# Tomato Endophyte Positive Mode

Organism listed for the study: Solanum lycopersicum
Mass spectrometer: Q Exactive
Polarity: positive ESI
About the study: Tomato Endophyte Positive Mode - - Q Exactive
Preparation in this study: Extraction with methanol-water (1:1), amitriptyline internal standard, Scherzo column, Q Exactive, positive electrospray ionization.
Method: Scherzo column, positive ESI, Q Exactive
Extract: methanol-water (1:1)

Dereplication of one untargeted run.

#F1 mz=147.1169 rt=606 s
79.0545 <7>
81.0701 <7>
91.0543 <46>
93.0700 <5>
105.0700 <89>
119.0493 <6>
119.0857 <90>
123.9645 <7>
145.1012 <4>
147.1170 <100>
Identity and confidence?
The ion is C11H15+. Confidence 1.00.
Assigned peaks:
  147.1170 = precursor
  119.0857 = C9H11+
  105.0700 = C8H9+
  93.0700 = C7H9+
  91.0543 = C7H7+
  81.0701 = C6H9+
  79.0545 = C6H7+

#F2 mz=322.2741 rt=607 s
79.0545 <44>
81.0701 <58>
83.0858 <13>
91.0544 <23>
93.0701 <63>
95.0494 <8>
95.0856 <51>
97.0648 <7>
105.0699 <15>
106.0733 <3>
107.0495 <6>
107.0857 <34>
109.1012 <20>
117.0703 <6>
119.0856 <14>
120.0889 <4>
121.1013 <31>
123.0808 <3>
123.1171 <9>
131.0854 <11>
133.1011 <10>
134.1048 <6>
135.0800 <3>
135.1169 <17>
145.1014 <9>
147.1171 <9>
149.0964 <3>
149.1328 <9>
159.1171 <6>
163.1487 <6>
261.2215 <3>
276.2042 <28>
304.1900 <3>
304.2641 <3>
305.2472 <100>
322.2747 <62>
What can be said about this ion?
The ion is C20H36NO2+. Confidence 1.00.
Assigned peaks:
  322.2747 = precursor
  305.2472 = C20H33O2+
  163.1487 = C12H19+
  159.1171 = C12H15+
  149.1328 = C11H17+
  147.1171 = C11H15+
  145.1014 = C11H13+
  135.1169 = C10H15+
  133.1011 = C10H13+
  131.0854 = C10H11+
  123.1171 = C9H15+
  119.0856 = C9H11+
  117.0703 = C9H9+
  109.1012 = C8H13+
  107.0857 = C8H11+
  107.0495 = C7H7O+
  105.0699 = C8H9+
  97.0648 = C6H9O+
  95.0856 = C7H11+
  95.0494 = C6H7O+
  93.0701 = C7H9+
  91.0544 = C7H7+
  83.0858 = C6H11+
  81.0701 = C6H9+
  79.0545 = C6H7+

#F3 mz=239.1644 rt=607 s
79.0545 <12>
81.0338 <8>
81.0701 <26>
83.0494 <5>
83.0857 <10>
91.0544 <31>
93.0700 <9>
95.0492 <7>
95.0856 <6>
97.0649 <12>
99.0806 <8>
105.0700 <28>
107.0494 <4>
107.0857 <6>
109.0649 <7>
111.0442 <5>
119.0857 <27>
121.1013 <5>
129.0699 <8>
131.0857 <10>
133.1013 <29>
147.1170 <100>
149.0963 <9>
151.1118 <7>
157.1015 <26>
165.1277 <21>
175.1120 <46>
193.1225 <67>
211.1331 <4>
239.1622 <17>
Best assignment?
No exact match. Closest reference: Methyl jasmonate, CCC=CCC1C(=O)CCC1CC(=O)OC ([M+H]+ 225.1485), shifted by +14.0157 (+CH2). Formula C14H22O3, [M+H]+. The formula is firmer than the structure.
Assigned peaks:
  239.1622 = precursor
  193.1225 = C12H17O2+
  175.1120 = C12H15O+
  165.1277 = C11H17O+
  151.1118 = C10H15O+
  149.0963 = C10H13O+
  147.1170 = C11H15+
  133.1013 = C10H13+
  131.0857 = C10H11+
  119.0857 = C9H11+
  109.0649 = C7H9O+
  107.0857 = C8H11+
  105.0700 = C8H9+
  99.0806 = C6H11O+
  97.0649 = C6H9O+
  95.0856 = C7H11+
  95.0492 = C6H7O+
  93.0700 = C7H9+
  91.0544 = C7H7+
  83.0857 = C6H11+
  83.0494 = C5H7O+
  81.0701 = C6H9+
  79.0545 = C6H7+

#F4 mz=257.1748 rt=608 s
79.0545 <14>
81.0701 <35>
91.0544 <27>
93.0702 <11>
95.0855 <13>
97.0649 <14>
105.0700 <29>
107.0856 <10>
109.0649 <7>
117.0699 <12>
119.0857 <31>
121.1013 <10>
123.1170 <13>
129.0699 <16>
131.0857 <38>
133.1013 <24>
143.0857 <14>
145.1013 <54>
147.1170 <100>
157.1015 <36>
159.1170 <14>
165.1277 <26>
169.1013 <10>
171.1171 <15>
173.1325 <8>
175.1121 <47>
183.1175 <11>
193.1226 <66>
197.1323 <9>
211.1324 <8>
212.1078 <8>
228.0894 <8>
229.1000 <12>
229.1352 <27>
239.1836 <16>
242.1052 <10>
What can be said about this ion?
The ion is C14H25O4+. Class: Fatty Acyls. Confidence 1.00.
Assigned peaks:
  211.1324 = C12H19O3+
  193.1226 = C12H17O2+
  175.1121 = C12H15O+
  173.1325 = C13H17+
  171.1171 = C13H15+
  169.1013 = C13H13+
  165.1277 = C11H17O+
  159.1170 = C12H15+
  157.1015 = C12H13+
  147.1170 = C11H15+
  145.1013 = C11H13+
  143.0857 = C11H11+
  133.1013 = C10H13+
  131.0857 = C10H11+
  129.0699 = C10H9+
  123.1170 = C9H15+
  119.0857 = C9H11+
  117.0699 = C9H9+
  109.0649 = C7H9O+
  107.0856 = C8H11+
  105.0700 = C8H9+
  97.0649 = C6H9O+
  95.0855 = C7H11+
  93.0702 = C7H9+
  91.0544 = C7H7+
  81.0701 = C6H9+
  79.0545 = C6H7+

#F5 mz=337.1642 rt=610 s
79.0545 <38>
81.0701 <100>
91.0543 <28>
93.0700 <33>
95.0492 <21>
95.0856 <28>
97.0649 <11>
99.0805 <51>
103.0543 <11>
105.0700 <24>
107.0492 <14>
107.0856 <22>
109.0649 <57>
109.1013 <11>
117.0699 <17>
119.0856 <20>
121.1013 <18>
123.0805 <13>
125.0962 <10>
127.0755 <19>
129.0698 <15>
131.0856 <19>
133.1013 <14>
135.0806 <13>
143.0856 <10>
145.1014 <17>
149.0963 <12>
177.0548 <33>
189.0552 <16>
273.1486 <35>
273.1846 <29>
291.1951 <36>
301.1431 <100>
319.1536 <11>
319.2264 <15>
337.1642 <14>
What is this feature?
C18H25O6+; most likely C18H24O6 as [M+H]+. No structure assigned. Confidence 0.84.
Assigned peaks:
  337.1642 = precursor
  319.1536 = C18H23O5+
  301.1431 = C18H21O4+
  273.1486 = C17H21O3+
  189.0552 = C11H9O3+
  177.0548 = C10H9O3+
  149.0963 = C10H13O+
  145.1014 = C11H13+
  143.0856 = C11H11+
  135.0806 = C9H11O+
  133.1013 = C10H13+
  131.0856 = C10H11+
  129.0698 = C10H9+
  127.0755 = C7H11O2+
  125.0962 = C8H13O+
  123.0805 = C8H11O+
  119.0856 = C9H11+
  117.0699 = C9H9+
  109.1013 = C8H13+
  109.0649 = C7H9O+
  107.0856 = C8H11+
  107.0492 = C7H7O+
  105.0700 = C8H9+
  103.0543 = C8H7+
  99.0805 = C6H11O+
  97.0649 = C6H9O+
  95.0856 = C7H11+
  95.0492 = C6H7O+
  93.0700 = C7H9+
  91.0543 = C7H7+
  81.0701 = C6H9+
  79.0545 = C6H7+

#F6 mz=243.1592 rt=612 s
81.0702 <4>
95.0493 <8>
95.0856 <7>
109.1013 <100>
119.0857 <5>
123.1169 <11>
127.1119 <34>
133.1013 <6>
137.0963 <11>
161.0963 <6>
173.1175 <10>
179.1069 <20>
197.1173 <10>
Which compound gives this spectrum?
C13H23O4+; most likely C13H22O4 as [M+H]+. No structure assigned. Confidence 0.99.
Assigned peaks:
  197.1173 = C11H17O3+
  179.1069 = C11H15O2+
  173.1175 = C9H17O3+
  161.0963 = C11H13O+
  137.0963 = C9H13O+
  133.1013 = C10H13+
  127.1119 = C8H15O+
  123.1169 = C9H15+
  119.0857 = C9H11+
  109.1013 = C8H13+
  95.0856 = C7H11+
  95.0493 = C6H7O+
Candidates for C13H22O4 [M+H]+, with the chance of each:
  CCOC(=O)CC12OC(CCC1C)C(C)(C)O2, p=0.05
  ethyl 3-methyl-2-(6-oxoheptyl)oxirane-2-carboxylate, CCOC(=O)C1(CCCCCC(C)=O)OC1C, p=0.03
  other, p=0.92

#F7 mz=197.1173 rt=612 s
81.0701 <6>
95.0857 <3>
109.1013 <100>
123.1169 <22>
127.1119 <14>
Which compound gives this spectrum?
The ion is C11H17O3+. Confidence 0.99.
Assigned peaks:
  127.1119 = C8H15O+
  123.1169 = C9H15+
  109.1013 = C8H13+
  81.0701 = C6H9+

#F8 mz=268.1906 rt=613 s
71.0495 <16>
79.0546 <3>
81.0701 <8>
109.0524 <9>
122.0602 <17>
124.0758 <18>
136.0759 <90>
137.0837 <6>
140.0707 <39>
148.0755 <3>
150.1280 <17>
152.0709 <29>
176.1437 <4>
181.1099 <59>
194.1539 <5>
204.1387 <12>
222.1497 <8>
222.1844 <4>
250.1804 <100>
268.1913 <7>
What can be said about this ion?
C15H26NO3+; most likely C15H25NO3 as [M+H]+. No structure assigned. Confidence 0.96.
Assigned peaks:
  268.1913 = precursor
  250.1804 = C15H24NO2+
  222.1497 = C13H20NO2+
  204.1387 = C13H18NO+
  194.1539 = C12H20NO+
  181.1099 = C10H15NO2+•
  176.1437 = C12H18N+
  152.0709 = C8H10NO2+
  150.1280 = C10H16N+
  140.0707 = C7H10NO2+
  136.0759 = C8H10NO+
  124.0758 = C7H10NO+
  122.0602 = C7H8NO+
  81.0701 = C6H9+
  71.0495 = C4H7O+

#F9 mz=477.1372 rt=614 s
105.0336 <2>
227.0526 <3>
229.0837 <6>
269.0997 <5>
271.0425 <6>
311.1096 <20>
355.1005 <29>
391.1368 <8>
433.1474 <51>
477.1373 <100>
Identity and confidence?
C21H26NaO11+; most likely C21H26O11 as [M+Na]+. No structure assigned. Confidence 0.98.
Assigned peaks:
  477.1373 = precursor
  433.1474 = C20H26NaO9+
  391.1368 = C18H24NaO8+
  355.1005 = C14H20NaO9+
  311.1096 = C13H20NaO7+
  271.0425 = C9H12NaO8+
  269.0997 = C11H18NaO6+
  229.0837 = C12H14NaO3+
  227.0526 = C8H12NaO6+
Candidates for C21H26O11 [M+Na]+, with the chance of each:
  CC(=CCOC(=O)c1ccccc1)COC1OC(COC(=O)CC(=O)O)C(O)C(O)C1O (in silico), p=0.15
  other, p=0.85

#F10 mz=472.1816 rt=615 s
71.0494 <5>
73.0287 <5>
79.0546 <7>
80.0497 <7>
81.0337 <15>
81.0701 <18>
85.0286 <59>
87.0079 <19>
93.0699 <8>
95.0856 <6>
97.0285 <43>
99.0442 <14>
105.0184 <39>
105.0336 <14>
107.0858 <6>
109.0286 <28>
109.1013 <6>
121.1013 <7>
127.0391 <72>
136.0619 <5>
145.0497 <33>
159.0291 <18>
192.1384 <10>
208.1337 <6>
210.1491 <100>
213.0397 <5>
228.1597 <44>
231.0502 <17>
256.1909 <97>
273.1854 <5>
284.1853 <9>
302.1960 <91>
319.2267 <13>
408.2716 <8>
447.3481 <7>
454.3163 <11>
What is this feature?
The ion is C21H30NO11+. Confidence 0.98.
Assigned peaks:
  284.1853 = C15H26NO4+
  273.1854 = C18H25O2+
  256.1909 = C14H26NO3+
  231.0502 = C9H11O7+
  228.1597 = C12H22NO3+
  213.0397 = C9H9O6+
  210.1491 = C12H20NO2+
  208.1337 = C12H18NO2+
  192.1384 = C12H18NO+
  159.0291 = C6H7O5+
  145.0497 = C6H9O4+
  127.0391 = C6H7O3+
  109.1013 = C8H13+
  109.0286 = C6H5O2+
  107.0858 = C8H11+
  105.0336 = C7H5O+
  105.0184 = C3H5O4+
  99.0442 = C5H7O2+
  97.0285 = C5H5O2+
  95.0856 = C7H11+
  93.0699 = C7H9+
  87.0079 = C3H3O3+
  85.0286 = C4H5O2+
  81.0701 = C6H9+
  81.0337 = C5H5O+
  79.0546 = C6H7+
  73.0287 = C3H5O2+
  71.0494 = C4H7O+

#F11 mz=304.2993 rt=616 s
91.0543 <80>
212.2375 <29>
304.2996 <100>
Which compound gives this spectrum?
The ion is C21H38N+. Class: Benzene and substituted derivatives. Confidence 1.00.
Assigned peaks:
  304.2996 = precursor
  212.2375 = C14H30N+
  91.0543 = C7H7+

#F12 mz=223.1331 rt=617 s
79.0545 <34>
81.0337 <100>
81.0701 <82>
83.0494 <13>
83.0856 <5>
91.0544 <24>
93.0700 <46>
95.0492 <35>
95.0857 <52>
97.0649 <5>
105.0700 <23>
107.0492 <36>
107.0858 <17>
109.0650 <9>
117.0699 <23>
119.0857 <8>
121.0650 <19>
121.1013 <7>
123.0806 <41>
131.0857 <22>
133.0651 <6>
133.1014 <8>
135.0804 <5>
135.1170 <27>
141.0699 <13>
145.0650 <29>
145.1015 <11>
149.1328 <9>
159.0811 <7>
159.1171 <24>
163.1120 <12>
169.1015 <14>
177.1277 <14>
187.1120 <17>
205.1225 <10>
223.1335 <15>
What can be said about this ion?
The ion is C13H19O3+. Confidence 1.00.
Assigned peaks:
  223.1335 = precursor
  205.1225 = C13H17O2+
  187.1120 = C13H15O+
  177.1277 = C12H17O+
  169.1015 = C13H13+
  163.1120 = C11H15O+
  159.1171 = C12H15+
  159.0811 = C11H11O+
  149.1328 = C11H17+
  145.1015 = C11H13+
  145.0650 = C10H9O+
  141.0699 = C11H9+
  135.1170 = C10H15+
  135.0804 = C9H11O+
  133.1014 = C10H13+
  133.0651 = C9H9O+
  131.0857 = C10H11+
  123.0806 = C8H11O+
  121.0650 = C8H9O+
  119.0857 = C9H11+
  117.0699 = C9H9+
  109.0650 = C7H9O+
  107.0858 = C8H11+
  107.0492 = C7H7O+
  105.0700 = C8H9+
  97.0649 = C6H9O+
  95.0857 = C7H11+
  95.0492 = C6H7O+
  93.0700 = C7H9+
  91.0544 = C7H7+
  83.0856 = C6H11+
  83.0494 = C5H7O+
  81.0701 = C6H9+
  81.0337 = C5H5O+
  79.0545 = C6H7+

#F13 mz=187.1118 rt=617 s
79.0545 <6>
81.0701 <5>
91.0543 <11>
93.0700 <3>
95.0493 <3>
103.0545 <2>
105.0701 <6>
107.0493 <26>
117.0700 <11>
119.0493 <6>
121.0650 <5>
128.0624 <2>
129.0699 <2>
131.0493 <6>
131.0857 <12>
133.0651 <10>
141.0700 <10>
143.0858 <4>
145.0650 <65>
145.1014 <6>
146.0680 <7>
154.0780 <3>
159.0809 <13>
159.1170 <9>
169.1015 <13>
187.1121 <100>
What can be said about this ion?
The ion is C13H15O+. Confidence 0.99.
Assigned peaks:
  187.1121 = precursor
  169.1015 = C13H13+
  159.1170 = C12H15+
  159.0809 = C11H11O+
  145.1014 = C11H13+
  145.0650 = C10H9O+
  143.0858 = C11H11+
  141.0700 = C11H9+
  133.0651 = C9H9O+
  131.0857 = C10H11+
  131.0493 = C9H7O+
  121.0650 = C8H9O+
  119.0493 = C8H7O+
  117.0700 = C9H9+
  107.0493 = C7H7O+
  105.0701 = C8H9+
  95.0493 = C6H7O+
  93.0700 = C7H9+
  91.0543 = C7H7+
  81.0701 = C6H9+
  79.0545 = C6H7+

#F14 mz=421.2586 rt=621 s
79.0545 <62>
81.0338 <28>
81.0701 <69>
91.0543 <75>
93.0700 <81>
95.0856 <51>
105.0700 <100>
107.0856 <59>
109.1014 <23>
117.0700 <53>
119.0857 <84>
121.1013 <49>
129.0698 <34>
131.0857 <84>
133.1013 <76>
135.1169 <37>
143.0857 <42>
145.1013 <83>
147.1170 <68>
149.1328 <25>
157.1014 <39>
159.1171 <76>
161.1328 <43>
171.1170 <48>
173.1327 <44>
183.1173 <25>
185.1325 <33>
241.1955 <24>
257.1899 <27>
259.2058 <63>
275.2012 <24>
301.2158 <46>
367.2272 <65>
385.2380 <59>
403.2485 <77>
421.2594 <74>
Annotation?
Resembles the [M+H]+ spectrum of Bufalin (CC12CCC(O)CC1CCC1C2CCC2(C)C(c3ccc(=O)oc3)CCC12O, m/z 387.2530); the precursor differs by +H2O2. So [M+H]+ of C24H36O6. Probably two hydroxyls across a double bond; the site is not known. The scaffold is a hypothesis.
Assigned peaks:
  421.2594 = precursor
  403.2485 = C24H35O5+
  385.2380 = C24H33O4+
  185.1325 = C14H17+
  183.1173 = C14H15+
  173.1327 = C13H17+
  171.1170 = C13H15+
  161.1328 = C12H17+
  159.1171 = C12H15+
  157.1014 = C12H13+
  149.1328 = C11H17+
  147.1170 = C11H15+
  145.1013 = C11H13+
  143.0857 = C11H11+
  135.1169 = C10H15+
  133.1013 = C10H13+
  131.0857 = C10H11+
  129.0698 = C10H9+
  119.0857 = C9H11+
  117.0700 = C9H9+
  109.1014 = C8H13+
  107.0856 = C8H11+
  105.0700 = C8H9+
  95.0856 = C7H11+
  93.0700 = C7H9+
  91.0543 = C7H7+
  81.0701 = C6H9+
  79.0545 = C6H7+

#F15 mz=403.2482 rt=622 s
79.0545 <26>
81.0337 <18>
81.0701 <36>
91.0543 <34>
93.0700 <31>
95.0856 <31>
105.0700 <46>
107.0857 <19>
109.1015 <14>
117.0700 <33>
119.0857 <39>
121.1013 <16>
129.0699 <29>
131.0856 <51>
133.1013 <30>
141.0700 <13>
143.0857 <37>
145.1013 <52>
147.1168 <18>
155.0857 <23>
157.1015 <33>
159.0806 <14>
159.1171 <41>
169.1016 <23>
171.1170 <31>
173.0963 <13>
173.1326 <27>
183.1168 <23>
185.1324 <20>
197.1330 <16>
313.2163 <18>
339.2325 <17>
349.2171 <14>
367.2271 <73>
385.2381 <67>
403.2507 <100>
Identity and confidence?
The ion is C24H35O5+. Confidence 0.99. Co-elutes with F14, which gives this ion as a fragment: possibly formed in the source.
Assigned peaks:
  403.2507 = precursor
  385.2381 = C24H33O4+
  367.2271 = C24H31O3+
  349.2171 = C24H29O2+
  339.2325 = C23H31O2+
  313.2163 = C21H29O2+
  197.1330 = C15H17+
  185.1324 = C14H17+
  183.1168 = C14H15+
  173.1326 = C13H17+
  173.0963 = C12H13O+
  171.1170 = C13H15+
  169.1016 = C13H13+
  159.1171 = C12H15+
  159.0806 = C11H11O+
  157.1015 = C12H13+
  155.0857 = C12H11+
  147.1168 = C11H15+
  145.1013 = C11H13+
  143.0857 = C11H11+
  141.0700 = C11H9+
  133.1013 = C10H13+
  131.0856 = C10H11+
  129.0699 = C10H9+
  119.0857 = C9H11+
  117.0700 = C9H9+
  109.1015 = C8H13+
  107.0857 = C8H11+
  105.0700 = C8H9+
  95.0856 = C7H11+
  93.0700 = C7H9+
  91.0543 = C7H7+
  81.0701 = C6H9+
  81.0337 = C5H5O+
  79.0545 = C6H7+

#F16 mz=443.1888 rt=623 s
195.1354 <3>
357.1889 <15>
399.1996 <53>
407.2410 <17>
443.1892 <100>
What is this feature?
C19H32NaO10+; most likely C19H32O10 as [M+Na]+. No structure assigned. Confidence 0.96.
Assigned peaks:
  443.1892 = precursor
  399.1996 = C18H32NaO8+
  357.1889 = C16H30NaO7+
  195.1354 = C10H20NaO2+

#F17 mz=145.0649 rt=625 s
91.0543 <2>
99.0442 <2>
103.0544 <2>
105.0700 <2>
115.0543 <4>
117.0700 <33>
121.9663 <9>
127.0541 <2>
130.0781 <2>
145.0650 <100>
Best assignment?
The ion is C10H9O+. Confidence 1.00.
Assigned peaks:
  145.0650 = precursor
  127.0541 = C10H7+
  117.0700 = C9H9+
  115.0543 = C9H7+
  103.0544 = C8H7+
  91.0543 = C7H7+

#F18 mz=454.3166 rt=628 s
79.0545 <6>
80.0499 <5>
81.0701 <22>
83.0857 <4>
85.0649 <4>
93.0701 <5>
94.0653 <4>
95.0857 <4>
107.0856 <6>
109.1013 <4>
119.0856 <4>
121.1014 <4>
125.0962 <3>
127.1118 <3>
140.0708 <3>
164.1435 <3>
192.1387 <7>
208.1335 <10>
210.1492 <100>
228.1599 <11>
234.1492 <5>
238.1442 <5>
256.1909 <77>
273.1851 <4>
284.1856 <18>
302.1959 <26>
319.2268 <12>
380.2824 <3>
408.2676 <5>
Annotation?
The ion is C25H44NO6+. Confidence 0.97.
Assigned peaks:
  319.2268 = C20H31O3+
  302.1959 = C15H28NO5+
  284.1856 = C15H26NO4+
  256.1909 = C14H26NO3+
  238.1442 = C13H20NO3+
  234.1492 = C14H20NO2+
  228.1599 = C12H22NO3+
  210.1492 = C12H20NO2+
  208.1335 = C12H18NO2+
  192.1387 = C12H18NO+
  109.1013 = C8H13+
  107.0856 = C8H11+
  95.0857 = C7H11+
  93.0701 = C7H9+
  81.0701 = C6H9+
  80.0499 = C5H6N+
  79.0545 = C6H7+
